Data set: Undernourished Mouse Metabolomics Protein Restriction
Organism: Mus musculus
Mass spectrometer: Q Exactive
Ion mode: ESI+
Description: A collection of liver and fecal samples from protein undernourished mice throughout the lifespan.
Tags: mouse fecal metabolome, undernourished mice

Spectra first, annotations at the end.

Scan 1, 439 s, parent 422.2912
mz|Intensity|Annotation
387.2525|100|C24H35O4+ (H2O + NH3 lost)
165.0910|68|C10H13O2+
203.1067|32|C13H15O2+
205.1222|22|C13H17O2+
95.0855|16|C7H11+
81.0697|15|C6H9+
149.0962|12|C10H13O+
137.0963|11|C9H13O+
177.0906|10|C11H13O2+
175.1117|10|C12H15O+
369.2436|9|C24H33O3+ (2 H2O + NH3 lost)
217.1218|7|C14H17O2+
67.0545|7|C5H7+
93.0699|7|C7H9+
121.1011|7|C9H13+
55.0546|6|C4H7+
329.7318|6|
107.0856|6|C8H11+
79.0543|6|C6H7+
69.0697|6|C5H9+
119.0859|6|C9H11+
140.0334|6|
147.1165|6|C11H15+
96.1238|5|
307.9313|5|
83.0863|5|C6H11+
Scan 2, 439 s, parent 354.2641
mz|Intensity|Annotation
291.1951|100|C18H27O3+ (C2H9NO lost)
165.0909|50|C10H13O2+ (C10H23NO2 lost)
309.2061|18|C18H29O4+ (C2H7N lost)
193.1223|12|C12H17O2+ (C8H19NO2 lost)
67.0543|12|C5H7+
93.0698|10|C7H9+
109.1016|10|C8H13+
79.0542|10|C6H7+
171.1018|9|C9H15O3+ (C11H21NO lost)
245.1910|7|C17H25O+ (C3H11NO3 lost)
263.2005|7|C17H27O2+ (C3H9NO2 lost)
135.0800|7|C9H11O+
151.1114|6|C10H15O+
306.8825|6|
55.0546|6|C4H7+
202.1379|6|
181.2227|5|
83.0615|5|
107.0856|5|C8H11+
95.0852|5|C7H11+
74.8749|4|
97.1300|4|
Scan 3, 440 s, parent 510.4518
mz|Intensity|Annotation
189.1273|100|C13H17O+
149.0961|76|C10H13O+
411.3631|34|C29H47O+ (C2H13NO3 lost)
175.1116|10|C12H15O+
203.1432|8|C14H19O+
151.0754|6|C9H11O2+
81.0698|6|C6H9+
95.0855|5|C7H11+
69.0699|5|C5H9+
119.0855|5|C9H11+
93.0697|5|C7H9+
191.1063|4|C12H15O2+
67.0542|4|C5H7+
Scan 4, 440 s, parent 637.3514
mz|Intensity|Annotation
462.2675|100|C26H40NO4S+ (C7H13NO4 lost)
126.0220|55|C2H8NO3S+
337.2521|32|
209.1322|19|
319.2430|17|C24H31+
480.2772|17|C26H42NO5S+ (C7H11NO3 lost)
227.1435|16|C16H19O+
199.1475|14|C15H19+
107.0856|12|C8H11+
213.1641|12|C16H21+
157.1017|11|C12H13+
145.1015|11|C11H13+
159.1170|11|C12H15+
93.0701|10|C7H9+
105.0699|10|C8H9+
67.0544|9|C5H7+
55.0545|9|C4H7+
131.0856|9|C10H11+
185.1328|8|C14H17+
208.0642|8|C7H14NO4S+
227.1796|8|C17H23+
81.0698|8|C6H9+
584.3007|7|
121.1013|7|C9H13+
119.0856|7|C9H11+
133.1017|6|C10H13+
211.1485|6|C16H19+
95.0853|6|C7H11+
79.0541|6|C6H7+
143.0862|6|C11H11+
117.0699|5|C9H9+
197.1332|5|C15H17+
109.1008|5|C8H13+
135.1161|5|C10H15+
399.4915|5|
85.0651|5|C5H9O+
Scan 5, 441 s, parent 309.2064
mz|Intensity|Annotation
165.0911|100|C10H13O2+ (C8H16O2 lost)
291.1956|90|C18H27O3+ (H2O lost)
67.0544|15|C5H7+
171.1019|15|C9H15O3+ (C9H14O lost)
107.0858|14|C8H11+
55.0545|12|C4H7+
79.0542|11|C6H7+
93.0700|10|C7H9+
81.0699|10|C6H9+
153.0911|9|C9H13O2+ (C9H16O2 lost)
125.0964|8|C8H13O+ (C10H16O3 lost)
245.1892|8|C17H25O+ (CH2O2 + H2O lost)
135.0806|8|C9H11O+ (C9H18O3 lost)
109.1012|7|C8H13+
151.1116|7|C10H15O+ (C8H14O3 lost)
193.1224|7|C12H17O2+ (C6H12O2 lost)
99.0806|6|C6H11O+
71.0855|6|
263.2003|6|
177.1270|6|C12H17O+ (C6H12O3 lost)
109.0286|6|
95.0854|5|C7H11+
97.1012|5|C7H13+
273.1845|4|C18H25O2+ (2 H2O lost)
Scan 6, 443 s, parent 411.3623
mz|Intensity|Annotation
189.1275|100|C13H17O+
149.0962|90|C10H13O+
175.1120|22|C12H15O+
411.3631|16|precursor
174.1038|13|C12H14O+•
203.1431|12|C14H19O+
69.0699|9|C5H9+
81.0700|6|C6H9+
95.0856|6|C7H11+
121.1013|5|C9H13+
Scan 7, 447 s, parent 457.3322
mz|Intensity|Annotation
165.0912|100|C10H13O2+
81.0699|22|C6H9+
95.0856|20|C7H11+
93.0700|16|C7H9+
109.1010|15|C8H13+
121.1012|14|C9H13+
439.3209|13|C29H43O3+ (H2O lost)
67.0543|12|C5H7+
205.1217|12|C13H17O2+
119.0857|11|C9H11+
55.0546|10|C4H7+
69.0703|9|C5H9+
123.1164|8|C9H15+
231.1393|8|
105.0700|8|C8H9+
203.1059|8|C13H15O2+
135.1165|7|C10H15+
107.0853|7|C8H11+
137.0960|7|C9H13O+
149.0965|6|C10H13O+
177.0905|6|C11H13O2+
151.0743|6|
344.7719|6|
79.0543|6|C6H7+
163.1124|6|C11H15O+
91.0543|6|C7H7+
401.6826|6|
441.2634|5|
398.8911|5|
384.0351|5|
70.9514|4|
Scan 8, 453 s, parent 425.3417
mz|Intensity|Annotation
165.0910|100|C10H13O2+
81.0699|24|C6H9+
69.0699|17|C5H9+
109.1012|16|C8H13+
95.0857|15|C7H11+
425.3398|13|precursor
67.0543|10|C5H7+
137.0963|9|C9H13O+
149.0961|7|C10H13O+
83.0855|7|C6H11+
123.1168|7|C9H15+
107.0856|6|C8H11+
137.1326|6|C10H17+
205.1228|6|C13H17O2+
55.0544|5|C4H7+
97.1013|4|C7H13+

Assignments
1 (422.2912): Composition C24H40NO5+; not identified further. Confidence 0.98.
2 (354.2641): Likely formula C20H32O4 ([M+NH4]+, ion C20H36NO4+). Class: Fatty Acyls.
Ranked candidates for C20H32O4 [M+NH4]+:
CCCCCc1ccc(C(=O)CCCCCCCC(=O)OCC)o1 (in silico) 18%
something else 82%
3 (510.4518): The ion is best explained as C31H60NO4+.
4 (637.3514): Likely formula C33H49NO8S ([M+NH4]+, ion C33H53N2O8S+). Class: Steroids and steroid derivatives. Confidence 0.94.
Ranked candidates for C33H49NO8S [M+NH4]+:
CC(CCC(=O)NCCS(=O)(=O)O)C1CCC2C3C(O)CC4CC(OC(=O)c5ccccc5)CCC4(C)C3CC(O)C12C (in silico) 19%
CC(CCC(=O)NCCS(=O)(=O)O)C1CCC2C3C(O)CC4CC(O)CCC4(C)C3CC(OC(=O)c3ccccc3)C12C (in silico) 3%
something else 78%
5 (309.2064): Level 3: related to FA 18:4;O, with +O (+15.9949 Da). (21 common, 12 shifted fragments) Ion C18H29O4+, neutral C18H28O4. The link is tentative. May be an in-source fragment of 2.
6 (411.3623): Composition C29H47O+; not identified further. Class: Prenol lipids. Confidence 0.99.
7 (457.3322): Composition C29H45O4+; not identified further. Class: Prenol lipids.
8 (425.3417): Composition C29H45O2+; not identified further. Class: Prenol lipids.
